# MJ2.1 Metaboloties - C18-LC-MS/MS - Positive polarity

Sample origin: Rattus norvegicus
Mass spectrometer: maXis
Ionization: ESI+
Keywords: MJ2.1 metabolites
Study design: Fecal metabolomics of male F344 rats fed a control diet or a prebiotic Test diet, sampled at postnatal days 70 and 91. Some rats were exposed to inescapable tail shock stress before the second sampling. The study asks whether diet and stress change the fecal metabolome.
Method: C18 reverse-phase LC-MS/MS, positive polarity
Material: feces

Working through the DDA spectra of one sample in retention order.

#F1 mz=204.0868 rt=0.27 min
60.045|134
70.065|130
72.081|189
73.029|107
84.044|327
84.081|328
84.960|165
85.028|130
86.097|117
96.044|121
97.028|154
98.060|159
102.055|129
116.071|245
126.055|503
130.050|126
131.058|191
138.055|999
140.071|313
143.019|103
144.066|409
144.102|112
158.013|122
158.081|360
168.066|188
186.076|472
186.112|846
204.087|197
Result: Ion formula C8H14NO5+; adduct and structure open.
Structure candidates, most likely first: N-acetylglucosamine, CC(=O)NC1C(O)OC(CO)C(O)C1O as [M+H-H2O]+, p=6%; CC1=NC2C(O1)OC(CO)C(O)C2O as [M+H]+, p=4%; CC(=O)NC1C(O)C(O)OC(CO)C1O as [M+H-H2O]+, p=4%; CN(C=O)C1C(O)OC(CO)C(O)C1O as [M+H-H2O]+, p=3%; CC(=O)NC1C2OCC(O2)C(O)C1O as [M+H]+, p=3%; none of these, p=80%
Annotated peaks: 60.045 C2H6NO+; 70.065 C4H8N+; 72.081 C4H10N+; 73.029 C3H5O2+; 84.044 C4H6NO+; 84.081 C5H10N+; 85.028 C4H5O2+; 86.097 C5H12N+; 96.044 C5H6NO+; 97.028 C5H5O2+; 98.060 C5H8NO+; 102.055 C4H8NO2+; 116.071 C5H10NO2+ (loss of C3H4O3); 126.055 C6H8NO2+ (loss of C2H6O3); 130.050 C5H8NO3+ (loss of C3H6O2); 138.055 C7H8NO2+ (loss of CH6O3); 140.071 C7H10NO2+ (loss of CH2O2 + H2O); 144.066 C6H10NO3+ (loss of C2H4O2); 158.081 C7H12NO3+ (loss of CH2O2); 168.066 C8H10NO3+ (loss of 2 H2O); 186.076 C8H12NO4+ (loss of H2O); 204.087 C8H14NO5+ precursor

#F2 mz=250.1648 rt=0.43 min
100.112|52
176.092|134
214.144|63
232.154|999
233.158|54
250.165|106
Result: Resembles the [M+H]+ spectrum of *NC(C=O)C(O)C(O)C(O)CO with * = one 10:1 alkyl chain (m/z 318.2275); the precursor differs by -C5H8. Likely C11H23NO5, observed as [M+H]+. Treat the relationship as a lead only.
Annotated peaks: 100.112 C6H14N+; 176.092 C7H14NO4+ (loss of C4H10O); 214.144 C11H20NO3+ (loss of 2 H2O); 232.154 C11H22NO4+ (loss of H2O); 250.165 C11H24NO5+ precursor

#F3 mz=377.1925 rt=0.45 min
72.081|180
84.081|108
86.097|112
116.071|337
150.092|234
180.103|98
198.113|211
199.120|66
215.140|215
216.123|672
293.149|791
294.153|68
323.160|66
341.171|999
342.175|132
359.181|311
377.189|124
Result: Likely formula C16H28N2O8 ([M+H]+, ion C16H29N2O8+). Class: Carboxylic acids and derivatives.
Structure candidates for C16H28N2O8 [M+H]+, most likely first: CC(C)C(NCC(=O)C(O)C(O)C(O)CO)C(=O)N1CCCC1C(=O)O (in silico), p=9%; CC(C)C(NCC1(O)OC(CO)C(O)C1O)C(=O)N1CCCC1C(=O)O (in silico), p=5%; none of these, p=86%
Annotated peaks: 72.081 C4H10N+; 84.081 C5H10N+; 86.097 C5H12N+; 116.071 C5H10NO2+; 150.092 C9H12NO+; 180.103 C10H14NO2+; 198.113 C10H16NO3+; 215.140 C10H19N2O3+; 216.123 C10H18NO4+; 293.149 C15H21N2O4+ (loss of CH8O4); 323.160 C16H23N2O5+ (loss of 3 H2O); 341.171 C16H25N2O6+ (loss of 2 H2O); 359.181 C16H27N2O7+ (loss of H2O); 377.189 C16H29N2O8+ precursor

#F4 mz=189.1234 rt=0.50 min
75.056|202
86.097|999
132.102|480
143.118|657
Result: Likely formula C8H16N2O3 ([M+H]+, ion C8H17N2O3+). Class: Carboxylic acids and derivatives.
Structure candidates for C8H16N2O3 [M+H]+, most likely first: Gly-Ile, CCC(C)C(NC(=O)CN)C(=O)O, p=15%; Gly-Leu, CC(C)CC(NC(=O)CN)C(=O)O, p=12%; none of these, p=73%
Annotated peaks: 75.056 C2H7N2O+; 86.097 C5H12N+; 132.102 C6H14NO2+ (loss of C2H3NO); 143.118 C7H15N2O+ (loss of CH2O2)

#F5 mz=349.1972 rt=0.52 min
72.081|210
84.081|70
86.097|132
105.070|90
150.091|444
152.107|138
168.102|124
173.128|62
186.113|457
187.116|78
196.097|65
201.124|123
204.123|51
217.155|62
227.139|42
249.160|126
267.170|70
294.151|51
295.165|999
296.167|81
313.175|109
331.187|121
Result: Likely formula C15H28N2O7 ([M+H]+, ion C15H29N2O7+). Class: Carboxylic acids and derivatives.
Annotated peaks: 72.081 C4H10N+; 84.081 C5H10N+; 86.097 C5H12N+; 105.070 C8H9+; 150.091 C9H12NO+; 152.107 C9H14NO+; 168.102 C9H14NO2+; 173.128 C8H17N2O2+; 186.113 C9H16NO3+; 201.124 C9H17N2O3+; 204.123 C9H18NO4+; 217.155 C10H21N2O3+; 227.139 C11H19N2O3+; 249.160 C14H21N2O2+; 267.170 C14H23N2O3+ (loss of CH6O4); 295.165 C15H23N2O4+ (loss of 3 H2O); 313.175 C15H25N2O5+ (loss of 2 H2O); 331.187 C15H27N2O6+ (loss of H2O)

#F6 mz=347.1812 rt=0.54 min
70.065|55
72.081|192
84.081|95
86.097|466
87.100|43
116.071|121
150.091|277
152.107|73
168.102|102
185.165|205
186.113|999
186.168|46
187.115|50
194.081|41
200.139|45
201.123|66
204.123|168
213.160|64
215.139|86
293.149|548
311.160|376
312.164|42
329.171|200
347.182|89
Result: Likely formula C15H26N2O7 ([M+H]+, ion C15H27N2O7+). Class: Carboxylic acids and derivatives.
Annotated peaks: 70.065 C4H8N+; 72.081 C4H10N+; 84.081 C5H10N+; 86.097 C5H12N+; 116.071 C5H10NO2+; 150.091 C9H12NO+; 152.107 C9H14NO+; 168.102 C9H14NO2+; 185.165 C10H21N2O+; 186.113 C9H16NO3+; 201.123 C9H17N2O3+; 204.123 C9H18NO4+; 213.160 C11H21N2O2+; 215.139 C10H19N2O3+; 293.149 C15H21N2O4+ (loss of 3 H2O); 311.160 C15H23N2O5+ (loss of 2 H2O); 329.171 C15H25N2O6+ (loss of H2O); 347.182 C15H27N2O7+ precursor

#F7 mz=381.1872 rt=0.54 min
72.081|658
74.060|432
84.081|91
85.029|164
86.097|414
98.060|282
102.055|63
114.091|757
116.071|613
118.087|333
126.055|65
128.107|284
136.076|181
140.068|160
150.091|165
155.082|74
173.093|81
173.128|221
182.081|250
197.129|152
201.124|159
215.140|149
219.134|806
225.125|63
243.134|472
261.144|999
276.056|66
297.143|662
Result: Likely formula C15H28N2O9 ([M+H]+, ion C15H29N2O9+).
Annotated peaks: 72.081 C4H10N+; 74.060 C3H8NO+; 84.081 C5H10N+; 85.029 C4H5O2+; 86.097 C5H12N+; 98.060 C5H8NO+; 102.055 C4H8NO2+; 114.091 C6H12NO+; 116.071 C5H10NO2+; 118.087 C5H12NO2+; 126.055 C6H8NO2+; 128.107 C7H14NO+; 136.076 C8H10NO+; 150.091 C9H12NO+; 155.082 C7H11N2O2+; 173.128 C8H17N2O2+; 182.081 C9H12NO3+; 197.129 C10H17N2O2+; 201.124 C9H17N2O3+; 215.140 C10H19N2O3+; 219.134 C9H19N2O4+; 243.134 C11H19N2O4+; 261.144 C11H21N2O5+; 297.143 C14H21N2O5+ (loss of CH8O4)

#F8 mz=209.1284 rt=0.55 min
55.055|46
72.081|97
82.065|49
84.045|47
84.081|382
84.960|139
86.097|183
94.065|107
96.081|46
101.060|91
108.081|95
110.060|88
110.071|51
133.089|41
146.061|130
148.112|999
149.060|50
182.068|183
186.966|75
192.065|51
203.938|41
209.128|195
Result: Ion formula C11H17N2O2+; adduct and structure open.
Annotated peaks: 55.055 C4H7+; 72.081 C4H10N+; 82.065 C5H8N+; 84.045 C4H6NO+; 84.081 C5H10N+; 86.097 C5H12N+; 94.065 C6H8N+; 96.081 C6H10N+; 101.060 C5H9O2+; 108.081 C7H10N+; 110.060 C6H8NO+ (loss of C5H9NO); 146.061 C9H8NO+ (loss of C2H9NO); 148.112 C10H14N+ (loss of CH3NO2); 149.060 C9H9O2+ (loss of C2H8N2); 209.128 C11H17N2O2+ precursor

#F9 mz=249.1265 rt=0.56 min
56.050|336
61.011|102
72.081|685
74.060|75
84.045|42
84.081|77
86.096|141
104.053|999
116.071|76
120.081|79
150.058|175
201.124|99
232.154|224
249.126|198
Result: Level 3: C10H20N2O3S | [M+H]+ | met-val or isomer | CSCCC(N)C(=O)NC(C(=O)O)C(C)C. Class: Carboxylic acids and derivatives.
Annotated peaks: 56.050 C3H6N+; 61.011 C2H5S+; 72.081 C4H10N+; 74.060 C3H8NO+; 84.045 C4H6NO+; 84.081 C5H10N+; 86.096 C5H12N+; 104.053 C4H10NS+; 116.071 C5H10NO2+; 120.081 C8H10N+; 201.124 C9H17N2O3+ (loss of CH4S); 249.126 C10H21N2O3S+ precursor

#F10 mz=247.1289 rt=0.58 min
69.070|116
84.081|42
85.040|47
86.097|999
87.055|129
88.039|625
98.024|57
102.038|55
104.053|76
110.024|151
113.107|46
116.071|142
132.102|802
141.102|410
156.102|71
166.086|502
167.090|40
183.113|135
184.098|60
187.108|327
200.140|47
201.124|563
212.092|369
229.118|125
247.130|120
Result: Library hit: aspartylleucine; C10H18N2O5; [M+H]+; CC(C)CC(NC(=O)C(N)CC(=O)O)C(=O)O. No standard was run, so an isomer is possible. Compound class: Organic acids and derivatives > Carboxylic acids and derivatives.
Annotated peaks: 69.070 C5H9+; 84.081 C5H10N+; 85.040 C3H5N2O+; 86.097 C5H12N+; 87.055 C3H7N2O+; 88.039 C3H6NO2+; 98.024 C4H4NO2+; 110.024 C5H4NO2+; 113.107 C6H13N2+; 116.071 C5H10NO2+; 132.102 C6H14NO2+; 141.102 C7H13N2O+; 156.102 C8H14NO2+ (loss of C2H5NO3); 166.086 C9H12NO2+ (loss of CH7NO3); 183.113 C9H15N2O2+ (loss of CH2O2 + H2O); 184.098 C9H14NO3+ (loss of CH5NO2); 187.108 C8H15N2O3+ (loss of C2H4O2); 201.124 C9H17N2O3+ (loss of CH2O2); 212.092 C10H14NO4+ (loss of H2O + NH3); 229.118 C10H17N2O4+ (loss of H2O); 247.130 C10H19N2O5+ precursor

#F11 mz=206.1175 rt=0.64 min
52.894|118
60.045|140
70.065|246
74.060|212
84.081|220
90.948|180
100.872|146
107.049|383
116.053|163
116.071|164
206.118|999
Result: Ion formula C12H16NO2+; adduct and structure open.
Annotated peaks: 60.045 C2H6NO+; 70.065 C4H8N+; 74.060 C3H8NO+; 84.081 C5H10N+; 107.049 C7H7O+ (loss of C5H9NO); 116.071 C5H10NO2+ (loss of C7H6); 206.118 C12H16NO2+ precursor

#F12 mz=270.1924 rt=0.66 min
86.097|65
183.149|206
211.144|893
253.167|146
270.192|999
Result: Likely formula C12H23N5O2 ([M+H]+, ion C12H24N5O2+). Class: Carboxylic acids and derivatives.
Structure candidates for C12H23N5O2 [M+H]+, most likely first: cyclo(L-Leu-Arg), CC(C)CC1NC(=O)C(CCCNC(=N)N)NC1=O, p=44%; CCC(C)C1NC(=O)C(CCCNC(=N)N)NC1=O (in silico), p=7%; none of these, p=49%
Annotated peaks: 86.097 C5H12N+; 183.149 C10H19N2O+ (loss of C2H5N3O); 211.144 C11H19N2O2+ (loss of CH5N3); 253.167 C12H21N4O2+ (loss of NH3); 270.192 C12H24N5O2+ precursor

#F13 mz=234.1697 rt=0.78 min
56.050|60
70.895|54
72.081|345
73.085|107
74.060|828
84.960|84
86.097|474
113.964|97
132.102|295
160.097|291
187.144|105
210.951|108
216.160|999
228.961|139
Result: Likely formula C11H23NO4 ([M+H]+, ion C11H24NO4+).
Annotated peaks: 56.050 C3H6N+; 72.081 C4H10N+; 74.060 C3H8NO+; 86.097 C5H12N+; 132.102 C6H14NO2+; 160.097 C7H14NO3+ (loss of C4H10O); 216.160 C11H22NO3+ (loss of H2O)

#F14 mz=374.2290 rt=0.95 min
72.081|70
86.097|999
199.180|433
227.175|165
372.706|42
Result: Likely formula C17H31N3O6 ([M+H]+, ion C17H32N3O6+).
Structure candidates for C17H31N3O6 [M+H]+, most likely first: Ile-Ile-Glu, CCC(C)C(N)C(=O)NC(C(=O)NC(CCC(=O)O)C(=O)O)C(C)CC, p=6%; Leu-Leu-Glu, CC(C)CC(N)C(=O)NC(CC(C)C)C(=O)NC(CCC(=O)O)C(=O)O, p=6%; Ile-Leu-Glu, CCC(C)C(N)C(=O)NC(CC(C)C)C(=O)NC(CCC(=O)O)C(=O)O, p=5%; none of these, p=83%
Annotated peaks: 72.081 C4H10N+; 86.097 C5H12N+; 199.180 C11H23N2O+; 227.175 C12H23N2O2+

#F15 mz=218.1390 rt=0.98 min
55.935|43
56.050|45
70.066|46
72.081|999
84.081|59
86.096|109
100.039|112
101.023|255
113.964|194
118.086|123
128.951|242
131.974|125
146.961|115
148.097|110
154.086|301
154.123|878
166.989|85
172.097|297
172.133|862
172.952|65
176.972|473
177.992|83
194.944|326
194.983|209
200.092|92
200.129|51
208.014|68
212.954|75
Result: Ion formula C10H20NO4+; adduct and structure open. Class: Carboxylic acids and derivatives.
Annotated peaks: 56.050 C3H6N+; 70.066 C4H8N+; 72.081 C4H10N+; 84.081 C5H10N+; 86.096 C5H12N+; 100.039 C4H6NO2+; 101.023 C4H5O3+; 118.086 C5H12NO2+; 148.097 C6H14NO3+ (loss of C4H6O); 154.086 C8H12NO2+ (loss of C2H8O2); 154.123 C9H16NO+ (loss of CH2O2 + H2O); 172.097 C8H14NO3+ (loss of C2H6O); 172.133 C9H18NO2+ (loss of CH2O2); 200.129 C10H18NO3+ (loss of H2O)

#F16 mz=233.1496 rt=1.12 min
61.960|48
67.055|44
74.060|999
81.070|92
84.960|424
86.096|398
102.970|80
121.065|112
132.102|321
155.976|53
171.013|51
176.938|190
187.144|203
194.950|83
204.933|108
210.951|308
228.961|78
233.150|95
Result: Likely formula C10H20N2O4 ([M+H]+, ion C10H21N2O4+). Class: Carboxylic acids and derivatives.
Structure candidates for C10H20N2O4 [M+H]+, most likely first: Threonylleucine, CC(C)CC(NC(=O)C(N)C(C)O)C(=O)O, p=17%; Thr-Ile, CCC(C)C(NC(=O)C(N)C(C)O)C(=O)O, p=8%; none of these, p=75%
Annotated peaks: 67.055 C5H7+; 74.060 C3H8NO+; 81.070 C6H9+; 86.096 C5H12N+; 121.065 C8H9O+; 132.102 C6H14NO2+; 187.144 C9H19N2O2+ (loss of CH2O2); 233.150 C10H21N2O4+ precursor

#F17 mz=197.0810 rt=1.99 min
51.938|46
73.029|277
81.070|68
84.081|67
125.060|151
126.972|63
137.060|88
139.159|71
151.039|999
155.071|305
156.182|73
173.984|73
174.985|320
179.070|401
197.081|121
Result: Ion formula C10H13O4+; adduct and structure open.
Structure candidates for C10H12O4 [M+H]+, most likely first: beta-Hydroxypropiovanillone, COc1cc(C(=O)CCO)ccc1O, p=13%; 7-(1-hydroxypropan-2-yl)-1,3-benzodioxol-5-ol, CC(CO)c1cc(O)cc2c1OCO2, p=5%; none of these, p=82%
Annotated peaks: 73.029 C3H5O2+; 81.070 C6H9+; 125.060 C7H9O2+ (loss of C3H4O2); 137.060 C8H9O2+ (loss of C2H4O2); 151.039 C8H7O3+ (loss of C2H6O); 155.071 C8H11O3+ (loss of C2H2O); 179.070 C10H11O3+ (loss of H2O); 197.081 C10H13O4+ precursor

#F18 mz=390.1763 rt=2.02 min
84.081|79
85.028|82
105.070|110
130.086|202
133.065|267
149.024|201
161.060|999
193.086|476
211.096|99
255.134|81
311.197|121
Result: Ion formula C17H28NO9+; adduct and structure open. Class: Organooxygen compounds.
Annotated peaks: 85.028 C4H5O2+; 105.070 C8H9+; 133.065 C9H9O+; 149.024 C8H5O3+; 161.060 C10H9O2+; 193.086 C11H13O3+; 211.096 C11H15O4+

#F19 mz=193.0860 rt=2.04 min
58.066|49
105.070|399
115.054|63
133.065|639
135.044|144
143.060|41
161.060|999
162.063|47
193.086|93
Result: Ion formula C11H13O3+; adduct and structure open. Class: Phenols.
Annotated peaks: 105.070 C8H9+ (loss of C3H4O3); 115.054 C9H7+ (loss of C2H6O3); 133.065 C9H9O+ (loss of C2H4O2); 135.044 C8H7O2+ (loss of C3H6O); 161.060 C10H9O2+ (loss of CH4O); 193.086 C11H13O3+ precursor

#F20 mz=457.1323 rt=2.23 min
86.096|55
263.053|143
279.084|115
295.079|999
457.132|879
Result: Likely formula C18H26O12 ([M+Na]+, ion C18H26NaO12+). Class: Prenol lipids.
Structure candidates for C18H26O12 [M+Na]+, most likely first: COC(=O)CC1C(C(=O)OC)=COC(OC2OC(CO)C(O)C(O)C2O)C1=CCO, p=40%; none of these, p=60%
Annotated peaks: 263.053 C11H12NaO6+; 279.084 C12H16NaO6+; 295.079 C12H16NaO7+; 457.132 C18H26NaO12+ precursor
